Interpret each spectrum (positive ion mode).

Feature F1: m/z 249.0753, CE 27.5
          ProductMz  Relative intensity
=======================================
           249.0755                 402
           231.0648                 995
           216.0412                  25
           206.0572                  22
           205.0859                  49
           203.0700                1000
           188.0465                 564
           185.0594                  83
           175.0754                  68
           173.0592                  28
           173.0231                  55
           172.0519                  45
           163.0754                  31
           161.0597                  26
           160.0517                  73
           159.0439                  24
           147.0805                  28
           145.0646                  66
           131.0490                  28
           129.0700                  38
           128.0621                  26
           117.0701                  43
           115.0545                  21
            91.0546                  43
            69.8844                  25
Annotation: C13H13O5+; most likely C13H12O5 as [M+H]+. No structure assigned. Estimated probability 0.95.
Annotated peaks: 91.0546: C7H7+; 117.0701: C9H9+; 145.0646: C10H9O+; 175.0754: C11H11O2+; 185.0594: C12H9O2+; 188.0465: C11H8O3+•; 203.0700: C12H11O3+; 205.0859: C12H13O3+; 231.0648: C13H11O4+; 249.0755: C13H13O5+ precursor
Candidates for C13H12O5 [M+H]+, with the chance of each: 3-(4,7-dimethoxy-1-benzofuran-5-yl)prop-2-enoic acid, COc1c(C=CC(=O)O)cc(OC)c2occc12, p=0.06; Coriandrone E, COc1c2c(cc3occc13)C(O)C(C)OC2=O, p=0.05; something else, p=0.89

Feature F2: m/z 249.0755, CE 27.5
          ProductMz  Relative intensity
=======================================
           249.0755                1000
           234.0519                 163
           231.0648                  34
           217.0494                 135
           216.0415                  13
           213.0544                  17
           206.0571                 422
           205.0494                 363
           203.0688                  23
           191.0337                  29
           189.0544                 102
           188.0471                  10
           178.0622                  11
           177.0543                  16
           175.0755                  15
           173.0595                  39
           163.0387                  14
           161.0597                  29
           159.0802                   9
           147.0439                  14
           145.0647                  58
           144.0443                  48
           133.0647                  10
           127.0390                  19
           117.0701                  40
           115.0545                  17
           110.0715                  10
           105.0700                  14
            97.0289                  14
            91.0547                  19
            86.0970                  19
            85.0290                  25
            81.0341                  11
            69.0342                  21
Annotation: C13H13O5+; most likely C13H12O5 as [M+H]+. No structure assigned. Estimated probability 0.88.
Annotated peaks: 69.0342: C4H5O+; 85.0290: C4H5O2+; 91.0547: C7H7+; 115.0545: C9H7+; 117.0701: C9H9+; 127.0390: C6H7O3+; 145.0647: C10H9O+; 161.0597: C10H9O2+; 173.0595: C11H9O2+; 189.0544: C11H9O3+; 191.0337: C10H7O4+; 205.0494: C11H9O4+; 206.0571: C11H10O4+•; 213.0544: C13H9O3+; 217.0494: C12H9O4+; 231.0648: C13H11O4+; 234.0519: C12H10O5+•; 249.0755: C13H13O5+ precursor
Candidates for C13H12O5 [M+H]+, with the chance of each: 5-hydroxy-2,3-dimethoxy-7-methylnaphthalene-1,4-dione, COC1=C(OC)C(=O)c2c(O)cc(C)cc2C1=O, p=0.08; Misakimycin, COC1=CC(=O)c2c(cc(OC)c(C)c2O)C1=O, p=0.04; something else, p=0.88

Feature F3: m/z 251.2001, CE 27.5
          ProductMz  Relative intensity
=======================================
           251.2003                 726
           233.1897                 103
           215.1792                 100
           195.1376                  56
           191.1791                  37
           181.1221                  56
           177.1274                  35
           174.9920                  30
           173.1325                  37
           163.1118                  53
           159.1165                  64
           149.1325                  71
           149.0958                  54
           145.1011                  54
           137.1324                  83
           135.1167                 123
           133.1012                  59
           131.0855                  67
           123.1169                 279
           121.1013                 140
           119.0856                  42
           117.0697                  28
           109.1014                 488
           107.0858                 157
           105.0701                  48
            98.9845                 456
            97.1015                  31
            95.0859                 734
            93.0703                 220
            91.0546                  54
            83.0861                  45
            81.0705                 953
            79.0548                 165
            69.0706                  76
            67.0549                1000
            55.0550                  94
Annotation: The ion is C16H27O2+. Estimated probability 1.00.
Annotated peaks: 55.0550: C4H7+; 67.0549: C5H7+; 69.0706: C5H9+; 79.0548: C6H7+; 81.0705: C6H9+; 83.0861: C6H11+; 91.0546: C7H7+; 93.0703: C7H9+; 95.0859: C7H11+; 105.0701: C8H9+; 107.0858: C8H11+; 109.1014: C8H13+; 119.0856: C9H11+; 121.1013: C9H13+; 123.1169: C9H15+; 131.0855: C10H11+; 133.1012: C10H13+; 135.1167: C10H15+; 137.1324: C10H17+; 149.0958: C10H13O+; 149.1325: C11H17+; 163.1118: C11H15O+; 181.1221: C11H17O2+; 195.1376: C12H19O2+; 215.1792: C16H23+; 233.1897: C16H25O+; 251.2003: C16H27O2+ precursor

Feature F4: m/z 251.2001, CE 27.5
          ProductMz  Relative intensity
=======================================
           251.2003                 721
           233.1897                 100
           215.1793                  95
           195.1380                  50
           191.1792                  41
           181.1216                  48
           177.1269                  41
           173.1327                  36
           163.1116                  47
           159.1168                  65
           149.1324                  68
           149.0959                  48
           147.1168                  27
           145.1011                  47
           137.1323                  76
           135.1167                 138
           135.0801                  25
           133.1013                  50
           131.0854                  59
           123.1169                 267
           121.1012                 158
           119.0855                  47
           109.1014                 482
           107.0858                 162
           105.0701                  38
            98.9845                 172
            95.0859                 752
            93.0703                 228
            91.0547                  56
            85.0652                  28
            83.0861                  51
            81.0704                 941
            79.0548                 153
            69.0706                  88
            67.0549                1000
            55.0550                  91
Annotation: The ion is C16H27O2+. Class: Fatty Acyls. Estimated probability 1.00.
Annotated peaks: 55.0550: C4H7+; 67.0549: C5H7+; 69.0706: C5H9+; 79.0548: C6H7+; 81.0704: C6H9+; 83.0861: C6H11+; 91.0547: C7H7+; 93.0703: C7H9+; 95.0859: C7H11+; 107.0858: C8H11+; 109.1014: C8H13+; 119.0855: C9H11+; 121.1012: C9H13+; 123.1169: C9H15+; 131.0854: C10H11+; 133.1013: C10H13+; 135.1167: C10H15+; 137.1323: C10H17+; 149.0959: C10H13O+; 149.1324: C11H17+; 163.1116: C11H15O+; 177.1269: C12H17O+; 181.1216: C11H17O2+; 191.1792: C14H23+; 195.1380: C12H19O2+; 215.1793: C16H23+; 233.1897: C16H25O+; 251.2003: C16H27O2+ precursor

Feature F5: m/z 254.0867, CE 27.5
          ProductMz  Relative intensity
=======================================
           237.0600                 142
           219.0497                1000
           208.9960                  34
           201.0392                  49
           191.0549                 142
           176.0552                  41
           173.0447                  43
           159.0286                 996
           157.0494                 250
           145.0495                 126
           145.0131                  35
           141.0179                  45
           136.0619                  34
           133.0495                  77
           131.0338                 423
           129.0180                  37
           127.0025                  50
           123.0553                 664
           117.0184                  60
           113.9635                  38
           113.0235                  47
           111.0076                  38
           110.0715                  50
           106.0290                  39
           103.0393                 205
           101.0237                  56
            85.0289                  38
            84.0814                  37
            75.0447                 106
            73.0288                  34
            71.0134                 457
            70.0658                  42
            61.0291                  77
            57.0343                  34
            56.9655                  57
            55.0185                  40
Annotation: C8H16NO8+; most likely C8H12O8 as [M+NH4]+. No structure assigned. Estimated probability 0.95.
Annotated peaks: 55.0185: C3H3O+; 61.0291: C2H5O2+; 71.0134: C3H3O2+; 75.0447: C3H7O2+; 101.0237: C4H5O3+; 103.0393: C4H7O3+; 113.0235: C5H5O3+; 117.0184: C4H5O4+; 127.0025: C5H3O4+; 131.0338: C5H7O4+; 133.0495: C5H9O4+; 141.0179: C6H5O4+; 145.0495: C6H9O4+; 157.0494: C7H9O4+; 159.0286: C6H7O5+; 173.0447: C7H9O5+; 176.0552: C6H10NO5+; 191.0549: C7H11O6+; 201.0392: C8H9O6+; 219.0497: C8H11O7+; 237.0600: C8H13O8+
Candidates for C8H12O8 [M+NH4]+, with the chance of each: COC(=O)C(O)C(O)(CC(=O)O)C(=O)OC, p=0.11; COC(=O)C1OC(O)C(O)OC1C(=O)OC (in silico), p=0.04; something else, p=0.85

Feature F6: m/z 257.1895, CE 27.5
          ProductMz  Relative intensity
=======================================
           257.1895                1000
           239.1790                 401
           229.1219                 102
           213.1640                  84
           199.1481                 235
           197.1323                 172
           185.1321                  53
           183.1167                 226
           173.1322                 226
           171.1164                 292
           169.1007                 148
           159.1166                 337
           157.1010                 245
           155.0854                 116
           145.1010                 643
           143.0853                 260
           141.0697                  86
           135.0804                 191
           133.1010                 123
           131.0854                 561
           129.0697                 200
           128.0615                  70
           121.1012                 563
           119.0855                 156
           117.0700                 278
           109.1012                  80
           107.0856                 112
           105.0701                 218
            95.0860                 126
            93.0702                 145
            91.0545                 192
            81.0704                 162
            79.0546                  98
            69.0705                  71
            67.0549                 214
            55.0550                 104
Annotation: The ion is C18H25O+. Estimated probability 1.00.
Annotated peaks: 55.0550: C4H7+; 67.0549: C5H7+; 69.0705: C5H9+; 79.0546: C6H7+; 81.0704: C6H9+; 91.0545: C7H7+; 93.0702: C7H9+; 95.0860: C7H11+; 105.0701: C8H9+; 107.0856: C8H11+; 109.1012: C8H13+; 117.0700: C9H9+; 119.0855: C9H11+; 121.1012: C9H13+; 128.0615: C10H8+•; 129.0697: C10H9+; 131.0854: C10H11+; 133.1010: C10H13+; 135.0804: C9H11O+; 141.0697: C11H9+; 143.0853: C11H11+; 145.1010: C11H13+; 155.0854: C12H11+; 157.1010: C12H13+; 159.1166: C12H15+; 169.1007: C13H13+; 171.1164: C13H15+; 173.1322: C13H17+; 183.1167: C14H15+; 185.1321: C14H17+; 197.1323: C15H17+; 199.1481: C15H19+; 213.1640: C16H21+; 239.1790: C18H23+; 257.1895: C18H25O+ precursor

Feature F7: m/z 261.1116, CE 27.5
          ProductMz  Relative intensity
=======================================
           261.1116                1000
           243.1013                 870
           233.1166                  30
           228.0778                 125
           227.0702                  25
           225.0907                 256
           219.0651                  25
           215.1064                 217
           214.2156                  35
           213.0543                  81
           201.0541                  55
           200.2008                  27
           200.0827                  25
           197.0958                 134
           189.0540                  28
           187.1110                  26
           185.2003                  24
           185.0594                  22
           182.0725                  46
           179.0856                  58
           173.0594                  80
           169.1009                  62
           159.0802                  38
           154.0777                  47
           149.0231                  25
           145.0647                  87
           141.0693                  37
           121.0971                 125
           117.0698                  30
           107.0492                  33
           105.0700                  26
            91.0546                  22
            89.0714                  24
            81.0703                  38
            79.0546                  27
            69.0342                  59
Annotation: C15H17O4+; most likely C15H16O4 as [M+H]+. No structure assigned. Estimated probability 0.85.
Annotated peaks: 69.0342: C4H5O+; 81.0703: C6H9+; 141.0693: C11H9+; 145.0647: C10H9O+; 159.0802: C11H11O+; 169.1009: C13H13+; 173.0594: C11H9O2+; 179.0856: C14H11+; 197.0958: C14H13O+; 201.0541: C12H9O3+; 213.0543: C13H9O3+; 215.1064: C14H15O2+; 225.0907: C15H13O2+; 228.0778: C14H12O3+•; 243.1013: C15H15O3+; 261.1116: C15H17O4+ precursor

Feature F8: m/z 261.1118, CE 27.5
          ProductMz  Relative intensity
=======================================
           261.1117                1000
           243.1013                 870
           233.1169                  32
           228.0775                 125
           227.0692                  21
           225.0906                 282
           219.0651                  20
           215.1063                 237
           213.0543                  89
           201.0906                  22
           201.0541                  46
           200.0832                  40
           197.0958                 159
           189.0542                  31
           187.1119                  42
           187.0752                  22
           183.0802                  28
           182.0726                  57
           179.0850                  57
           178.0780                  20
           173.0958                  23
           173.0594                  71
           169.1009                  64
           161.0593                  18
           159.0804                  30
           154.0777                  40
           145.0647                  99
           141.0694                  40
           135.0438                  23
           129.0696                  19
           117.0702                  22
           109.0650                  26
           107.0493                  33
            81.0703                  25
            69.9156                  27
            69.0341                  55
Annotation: C15H17O4+; most likely C15H16O4 as [M+H]+. No structure assigned. Estimated probability 0.85.
Annotated peaks: 69.0341: C4H5O+; 141.0694: C11H9+; 145.0647: C10H9O+; 169.1009: C13H13+; 173.0594: C11H9O2+; 179.0850: C14H11+; 187.1119: C13H15O+; 197.0958: C14H13O+; 201.0541: C12H9O3+; 213.0543: C13H9O3+; 215.1063: C14H15O2+; 225.0906: C15H13O2+; 228.0775: C14H12O3+•; 243.1013: C15H15O3+; 261.1117: C15H17O4+ precursor

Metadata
Species named by the depositors: Coriandrum sativum
Instrument: Q Exactive
Title: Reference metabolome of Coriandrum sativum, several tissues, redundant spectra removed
